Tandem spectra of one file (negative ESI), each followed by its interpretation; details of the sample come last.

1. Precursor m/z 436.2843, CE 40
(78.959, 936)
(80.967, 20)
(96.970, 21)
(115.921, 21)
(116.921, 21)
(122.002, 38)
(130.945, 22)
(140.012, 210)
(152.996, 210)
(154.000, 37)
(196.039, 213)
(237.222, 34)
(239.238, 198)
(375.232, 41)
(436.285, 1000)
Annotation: Composition C21H43NO6P-; not identified further. Retention 14.9 min.
Fragment ions: 436.285 = C21H43NO6P- (precursor) | 375.232 = C19H36O5P- loss of C2H7NO | 239.238 = C16H31O- | 196.039 = C5H11NO5P- | 152.996 = C3H6O5P- | 140.012 = C2H7NO4P- | 122.002 = C2H5NO3P- | 78.959 = O3P-

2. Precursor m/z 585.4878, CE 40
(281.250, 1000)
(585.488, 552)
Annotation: Composition C36H66NaO4-; not identified further. Another ion of the same compound would help confirm this. Retention 14.9 min.
Fragment ions: 585.488 = C36H66NaO4- (precursor) | 281.250 = C18H33O2-

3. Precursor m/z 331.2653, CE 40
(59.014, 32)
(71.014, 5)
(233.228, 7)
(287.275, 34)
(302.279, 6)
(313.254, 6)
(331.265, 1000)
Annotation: Composition C22H35O2-; not identified further. Class: Fatty Acyls. Retention 14.9 min.
Fragment ions: 331.265 = C22H35O2- (precursor) | 313.254 = C22H33O- loss of H2O | 287.275 = C21H35- loss of CO2 | 233.228 = C17H29- loss of C5H6O2 | 71.014 = C3H3O2- | 59.014 = C2H3O2-

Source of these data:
Species: Mus musculus
Acquired on: Thermo Q Exactive HF hybrid Orbitrap
Study design: Metabolomics of the anterior cingulate cortex of two autism mouse models (Shank3b knockout and FMR1 knockout) compared with their wild-type controls. The design has four mice per genotype plus pooled QC runs.
Genotype: Shank3b knockout
Material: anterior cingulate cortex
Run details: treatment: KO
Title: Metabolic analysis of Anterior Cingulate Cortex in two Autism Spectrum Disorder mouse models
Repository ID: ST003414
